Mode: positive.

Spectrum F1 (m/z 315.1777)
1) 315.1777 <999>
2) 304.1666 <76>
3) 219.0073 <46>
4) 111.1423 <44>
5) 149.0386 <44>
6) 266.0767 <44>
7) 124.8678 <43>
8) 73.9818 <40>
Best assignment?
No annotation. RT = 23.6 min

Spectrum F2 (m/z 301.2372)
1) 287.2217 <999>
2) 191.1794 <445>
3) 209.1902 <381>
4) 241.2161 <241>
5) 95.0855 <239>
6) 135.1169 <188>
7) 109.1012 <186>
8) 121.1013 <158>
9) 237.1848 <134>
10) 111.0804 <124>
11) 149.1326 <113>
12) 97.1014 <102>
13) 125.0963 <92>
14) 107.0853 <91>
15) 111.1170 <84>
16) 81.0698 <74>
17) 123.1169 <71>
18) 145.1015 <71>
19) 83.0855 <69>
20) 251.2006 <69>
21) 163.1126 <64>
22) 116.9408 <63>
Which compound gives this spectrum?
Ion formula C17H33O4+; adduct and structure open. Class: Fatty Acyls. Confidence 1.00. RT = 24.3 min

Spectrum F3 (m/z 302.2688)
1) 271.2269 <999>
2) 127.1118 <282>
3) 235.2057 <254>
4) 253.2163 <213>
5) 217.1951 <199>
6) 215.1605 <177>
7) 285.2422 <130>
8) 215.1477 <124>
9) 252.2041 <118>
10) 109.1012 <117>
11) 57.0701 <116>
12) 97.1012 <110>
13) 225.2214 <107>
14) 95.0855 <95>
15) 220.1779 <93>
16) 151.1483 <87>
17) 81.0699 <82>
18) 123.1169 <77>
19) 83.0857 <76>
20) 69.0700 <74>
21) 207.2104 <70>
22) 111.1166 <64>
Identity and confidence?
Main product ions: 271.2269 C16H31O3+, 253.2163 C16H29O2+, 235.2057 C16H27O+, 127.1118 C8H15O+. C17H36NO3+; most likely C17H32O3 as [M+NH4]+. No structure assigned. Confidence 0.94. RT = 23.9 min

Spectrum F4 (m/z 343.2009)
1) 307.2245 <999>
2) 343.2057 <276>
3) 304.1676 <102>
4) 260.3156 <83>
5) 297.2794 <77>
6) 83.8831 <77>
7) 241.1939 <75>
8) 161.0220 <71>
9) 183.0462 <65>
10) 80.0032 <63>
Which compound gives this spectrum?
Not annotated. RT = 23.6 min

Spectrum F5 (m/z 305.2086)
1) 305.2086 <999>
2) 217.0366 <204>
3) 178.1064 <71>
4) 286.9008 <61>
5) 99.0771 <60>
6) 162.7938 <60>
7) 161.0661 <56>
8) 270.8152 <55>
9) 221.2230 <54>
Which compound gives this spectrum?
Unassigned. RT = 24.1 min

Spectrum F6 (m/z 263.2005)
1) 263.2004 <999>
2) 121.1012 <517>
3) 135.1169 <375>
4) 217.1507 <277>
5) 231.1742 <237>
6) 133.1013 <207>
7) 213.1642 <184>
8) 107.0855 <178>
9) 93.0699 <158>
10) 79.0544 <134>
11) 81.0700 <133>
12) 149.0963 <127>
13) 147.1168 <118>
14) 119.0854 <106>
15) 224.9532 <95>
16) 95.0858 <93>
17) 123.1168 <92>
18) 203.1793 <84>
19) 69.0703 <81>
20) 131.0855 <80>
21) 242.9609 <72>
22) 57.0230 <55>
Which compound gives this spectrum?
Assigned ions: 231.1742 C16H23O+, 135.1169 C10H15+, 121.1012 C9H13+. Ion formula C17H27O2+; adduct and structure open. Confidence 1.00. RT = 24.1 min

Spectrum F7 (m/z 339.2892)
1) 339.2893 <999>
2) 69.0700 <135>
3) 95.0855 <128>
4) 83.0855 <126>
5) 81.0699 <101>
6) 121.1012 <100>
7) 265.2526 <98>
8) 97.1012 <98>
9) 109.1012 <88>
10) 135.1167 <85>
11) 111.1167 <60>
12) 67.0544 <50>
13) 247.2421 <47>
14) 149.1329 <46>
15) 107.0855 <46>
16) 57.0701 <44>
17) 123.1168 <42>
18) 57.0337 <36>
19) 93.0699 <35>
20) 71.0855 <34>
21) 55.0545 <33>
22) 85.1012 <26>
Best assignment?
Ion formula C21H39O3+; adduct and structure open. Class: Glycerolipids. Confidence 1.00. RT = 23.6 min

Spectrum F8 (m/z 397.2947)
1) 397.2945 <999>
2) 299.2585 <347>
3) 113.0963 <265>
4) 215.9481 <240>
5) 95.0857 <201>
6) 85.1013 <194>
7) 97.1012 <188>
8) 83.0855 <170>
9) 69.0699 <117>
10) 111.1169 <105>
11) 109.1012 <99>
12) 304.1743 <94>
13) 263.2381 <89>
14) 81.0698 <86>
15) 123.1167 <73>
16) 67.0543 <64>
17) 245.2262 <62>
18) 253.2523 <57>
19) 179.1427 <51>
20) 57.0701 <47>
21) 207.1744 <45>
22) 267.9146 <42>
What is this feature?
Fragment formulas: 299.2585 C18H35O3+, 113.0963 C7H13O+, 95.0857 C7H11+. Ion formula C23H41O5+; adduct and structure open. Confidence 0.96. RT = 23.4 min

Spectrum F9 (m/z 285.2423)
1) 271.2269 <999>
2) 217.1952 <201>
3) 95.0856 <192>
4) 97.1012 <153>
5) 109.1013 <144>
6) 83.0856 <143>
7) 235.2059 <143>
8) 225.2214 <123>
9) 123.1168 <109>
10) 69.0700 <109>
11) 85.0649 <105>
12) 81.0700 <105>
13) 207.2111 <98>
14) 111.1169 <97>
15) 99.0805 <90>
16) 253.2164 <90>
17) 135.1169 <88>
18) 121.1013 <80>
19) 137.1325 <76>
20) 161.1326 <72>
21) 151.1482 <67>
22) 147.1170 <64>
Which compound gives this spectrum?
C17H33O3+; most likely C17H32O3 as [M+H]+. No structure assigned. Confidence 0.91. RT = 23.8 min.
Possible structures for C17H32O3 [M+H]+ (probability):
  0.10 methyl 12-oxohexadecanoate, CCCCC(=O)CCCCCCCCCCC(=O)OC
  0.03 methyl 11-oxohexadecanoate, CCCCCC(=O)CCCCCCCCCC(=O)OC
  0.87 other

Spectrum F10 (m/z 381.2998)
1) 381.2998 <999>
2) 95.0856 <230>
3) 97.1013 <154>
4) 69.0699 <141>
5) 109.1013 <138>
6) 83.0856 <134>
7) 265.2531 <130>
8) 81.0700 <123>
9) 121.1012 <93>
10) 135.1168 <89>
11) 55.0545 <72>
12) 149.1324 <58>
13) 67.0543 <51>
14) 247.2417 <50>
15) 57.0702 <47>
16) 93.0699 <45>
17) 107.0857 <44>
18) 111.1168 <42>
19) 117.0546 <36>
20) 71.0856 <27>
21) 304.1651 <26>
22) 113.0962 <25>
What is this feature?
Fragments: 97.1013 C7H13+, 95.0856 C7H11+, 69.0699 C5H9+. Ion formula C23H41O4+; adduct and structure open. Class: Glycerolipids. Confidence 1.00. RT = 24.4 min

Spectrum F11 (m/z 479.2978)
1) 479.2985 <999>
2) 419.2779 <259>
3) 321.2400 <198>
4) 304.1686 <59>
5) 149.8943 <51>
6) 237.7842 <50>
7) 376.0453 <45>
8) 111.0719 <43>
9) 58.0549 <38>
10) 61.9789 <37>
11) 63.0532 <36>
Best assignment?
C25H44NaO7+; most likely C25H44O7 as [M+Na]+. No structure assigned. Confidence 0.93. RT = 24.7 min

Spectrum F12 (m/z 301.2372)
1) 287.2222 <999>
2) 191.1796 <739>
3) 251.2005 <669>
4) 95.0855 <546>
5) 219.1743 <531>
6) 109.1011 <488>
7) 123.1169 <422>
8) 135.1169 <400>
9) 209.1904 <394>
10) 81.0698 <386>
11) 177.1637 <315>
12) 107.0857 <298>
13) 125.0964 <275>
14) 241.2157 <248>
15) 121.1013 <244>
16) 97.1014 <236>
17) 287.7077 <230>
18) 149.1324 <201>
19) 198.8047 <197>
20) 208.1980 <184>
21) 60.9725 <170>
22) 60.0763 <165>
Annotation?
Fragment formulas: 287.2222 C16H31O4+, 251.2005 C16H27O2+, 219.1743 C15H23O+, 191.1796 C14H23+, 109.1011 C8H13+, 95.0855 C7H11+. C17H33O4+; most likely C17H32O4 as [M+H]+. No structure assigned. Confidence 0.96. RT = 23.4 min

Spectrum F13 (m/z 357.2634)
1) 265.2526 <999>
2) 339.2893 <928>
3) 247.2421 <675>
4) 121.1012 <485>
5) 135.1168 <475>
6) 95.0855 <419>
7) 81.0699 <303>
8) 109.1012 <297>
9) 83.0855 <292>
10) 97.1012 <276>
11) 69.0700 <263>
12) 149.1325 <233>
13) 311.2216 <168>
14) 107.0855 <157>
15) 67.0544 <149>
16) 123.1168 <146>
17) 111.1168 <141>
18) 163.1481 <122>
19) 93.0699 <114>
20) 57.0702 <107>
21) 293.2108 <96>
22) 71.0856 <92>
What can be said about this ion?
Assigned ions: 265.2526 C18H33O+, 247.2421 C18H31+, 135.1168 C10H15+, 121.1012 C9H13+, 95.0855 C7H11+, 81.0699 C6H9+. C20H37O5+; most likely C20H36O5 as [M+H]+. No structure assigned. Confidence 0.92. RT = 23.6 min

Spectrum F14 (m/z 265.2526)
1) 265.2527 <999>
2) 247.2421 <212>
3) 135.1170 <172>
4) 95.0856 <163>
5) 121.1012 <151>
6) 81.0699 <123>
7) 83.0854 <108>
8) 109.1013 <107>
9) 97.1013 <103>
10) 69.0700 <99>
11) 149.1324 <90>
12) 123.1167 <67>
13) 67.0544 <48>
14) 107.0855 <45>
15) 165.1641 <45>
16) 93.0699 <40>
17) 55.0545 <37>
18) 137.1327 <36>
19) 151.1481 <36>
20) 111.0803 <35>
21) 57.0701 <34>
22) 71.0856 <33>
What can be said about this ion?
Peaks explained: 247.2421 C18H31+, 135.1170 C10H15+, 95.0856 C7H11+. Ion formula C18H33O+; adduct and structure open. Class: Fatty Acyls. Confidence 1.00. RT = 23.6 min

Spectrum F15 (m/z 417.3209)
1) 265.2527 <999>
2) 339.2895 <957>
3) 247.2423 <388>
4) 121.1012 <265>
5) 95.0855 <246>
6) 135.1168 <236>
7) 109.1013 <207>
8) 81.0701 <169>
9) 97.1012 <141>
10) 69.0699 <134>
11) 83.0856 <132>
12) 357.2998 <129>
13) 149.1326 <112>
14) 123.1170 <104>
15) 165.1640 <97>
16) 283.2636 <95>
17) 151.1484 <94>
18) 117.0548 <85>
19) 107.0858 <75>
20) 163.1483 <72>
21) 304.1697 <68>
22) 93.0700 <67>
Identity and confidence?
C23H45O6+; most likely C23H44O6 as [M+H]+. No structure assigned. Confidence 0.99. RT = 23.7 min

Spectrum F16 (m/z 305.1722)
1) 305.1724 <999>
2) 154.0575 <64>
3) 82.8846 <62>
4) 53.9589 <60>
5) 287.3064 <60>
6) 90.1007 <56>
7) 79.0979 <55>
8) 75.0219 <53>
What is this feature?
Unknown. RT = 24.0 min

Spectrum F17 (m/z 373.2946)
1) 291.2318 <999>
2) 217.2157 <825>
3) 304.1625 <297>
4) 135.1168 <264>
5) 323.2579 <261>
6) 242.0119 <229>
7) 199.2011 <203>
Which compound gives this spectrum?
C21H41O5+; most likely C21H40O5 as [M+H]+. No structure assigned. Confidence 0.92. RT = 24.4 min.
Possible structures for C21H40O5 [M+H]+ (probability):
  0.24 methyl 13-hydroxy-9,10-dimethoxyoctadec-11-enoate, CCCCCC(O)C=CC(OC)C(CCCCCCCC(=O)OC)OC
  0.04 14-methoxy-2-methoxycarbonyloctadecanoic acid, CCCCC(CCCCCCCCCCCC(C(=O)O)C(=O)OC)OC
  0.03 dimethyl 8-hydroxy-2,2,14,14-tetramethylpentadecanedioate, COC(=O)C(C)(C)CCCCCC(O)CCCCCC(C)(C)C(=O)OC
  0.69 other

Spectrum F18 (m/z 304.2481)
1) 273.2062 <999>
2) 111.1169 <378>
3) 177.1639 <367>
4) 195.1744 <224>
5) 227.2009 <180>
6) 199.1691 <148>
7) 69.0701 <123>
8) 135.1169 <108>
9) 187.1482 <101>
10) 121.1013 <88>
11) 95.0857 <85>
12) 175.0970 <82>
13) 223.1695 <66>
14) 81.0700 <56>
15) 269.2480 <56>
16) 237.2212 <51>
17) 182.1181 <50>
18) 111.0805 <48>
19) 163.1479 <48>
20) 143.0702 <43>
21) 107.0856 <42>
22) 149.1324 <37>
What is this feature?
Peaks explained: 273.2062 C15H29O4+, 195.1744 C13H23O+, 177.1639 C13H21+, 111.1169 C8H15+. C16H34NO4+; most likely C16H30O4 as [M+NH4]+. No structure assigned. Confidence 0.97. RT = 23.5 min

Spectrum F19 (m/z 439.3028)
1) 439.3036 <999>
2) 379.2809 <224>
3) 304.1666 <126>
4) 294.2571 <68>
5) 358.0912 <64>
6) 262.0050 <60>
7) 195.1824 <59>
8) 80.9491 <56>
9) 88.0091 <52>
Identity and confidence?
Not annotated. RT = 24.4 min

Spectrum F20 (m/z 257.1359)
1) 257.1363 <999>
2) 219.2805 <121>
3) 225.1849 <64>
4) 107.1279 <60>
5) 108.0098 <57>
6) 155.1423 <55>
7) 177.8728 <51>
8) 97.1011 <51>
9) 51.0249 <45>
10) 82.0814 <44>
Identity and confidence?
No confident match or formula. RT = 23.7 min

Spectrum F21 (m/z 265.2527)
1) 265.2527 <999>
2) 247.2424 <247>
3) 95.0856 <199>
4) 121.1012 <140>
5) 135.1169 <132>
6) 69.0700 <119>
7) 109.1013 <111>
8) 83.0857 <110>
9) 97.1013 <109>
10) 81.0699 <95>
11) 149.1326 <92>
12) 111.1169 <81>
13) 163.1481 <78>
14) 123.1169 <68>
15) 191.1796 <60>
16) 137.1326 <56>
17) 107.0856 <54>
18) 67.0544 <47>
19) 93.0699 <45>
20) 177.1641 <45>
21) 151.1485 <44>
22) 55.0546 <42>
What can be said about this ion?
Main product ions: 247.2424 C18H31+, 135.1169 C10H15+, 121.1012 C9H13+, 109.1013 C8H13+, 95.0856 C7H11+, 69.0700 C5H9+. C18H34O2, seen as [M+H-H2O]+: FA 18:1. Class: fatty acid. RT = 24.5 min

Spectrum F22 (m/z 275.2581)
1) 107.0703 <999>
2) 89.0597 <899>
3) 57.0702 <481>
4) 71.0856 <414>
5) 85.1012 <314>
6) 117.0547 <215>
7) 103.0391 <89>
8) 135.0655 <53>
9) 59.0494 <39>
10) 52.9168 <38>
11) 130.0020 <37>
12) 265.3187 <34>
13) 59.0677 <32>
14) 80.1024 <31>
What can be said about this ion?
Ion formula C16H35O3+; adduct and structure open. Class: Organooxygen compounds. Confidence 1.00. RT = 23.4 min

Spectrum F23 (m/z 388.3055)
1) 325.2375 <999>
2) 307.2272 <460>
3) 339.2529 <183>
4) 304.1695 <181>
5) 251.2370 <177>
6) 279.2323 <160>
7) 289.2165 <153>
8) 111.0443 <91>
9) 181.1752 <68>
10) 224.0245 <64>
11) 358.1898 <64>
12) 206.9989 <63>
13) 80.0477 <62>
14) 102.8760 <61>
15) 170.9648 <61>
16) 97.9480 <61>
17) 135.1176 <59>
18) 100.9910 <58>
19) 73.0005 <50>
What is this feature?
C21H42NO5+; most likely C21H38O5 as [M+NH4]+. No structure assigned. Confidence 0.94. RT = 24.4 min

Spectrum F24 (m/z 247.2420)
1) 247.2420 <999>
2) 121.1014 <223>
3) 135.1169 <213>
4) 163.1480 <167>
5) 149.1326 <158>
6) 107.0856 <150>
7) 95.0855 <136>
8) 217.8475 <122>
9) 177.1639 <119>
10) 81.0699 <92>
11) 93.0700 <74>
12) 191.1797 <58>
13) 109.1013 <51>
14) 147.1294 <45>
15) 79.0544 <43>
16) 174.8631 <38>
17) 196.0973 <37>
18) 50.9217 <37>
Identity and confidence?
Ion formula C18H31+; adduct and structure open. Confidence 1.00. RT = 24.6 min

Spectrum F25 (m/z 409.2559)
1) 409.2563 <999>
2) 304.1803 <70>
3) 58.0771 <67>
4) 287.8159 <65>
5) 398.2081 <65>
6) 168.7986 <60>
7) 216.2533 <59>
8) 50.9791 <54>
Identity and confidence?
Unknown. RT = 23.7 min

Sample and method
Listed for the study as a whole: Synechococcus, environmental samples
MS platform: Q Exactive HF
Preparation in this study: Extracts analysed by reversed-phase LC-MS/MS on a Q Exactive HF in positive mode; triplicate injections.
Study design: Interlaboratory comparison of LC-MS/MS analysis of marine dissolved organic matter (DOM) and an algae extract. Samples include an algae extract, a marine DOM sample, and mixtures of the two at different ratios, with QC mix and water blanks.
Method: positive mode LC-MS/MS, Q Exactive HF
Project: DOM Interlab-LCMS 2021 - Lab24
Keywords: InterLab Study, DOM
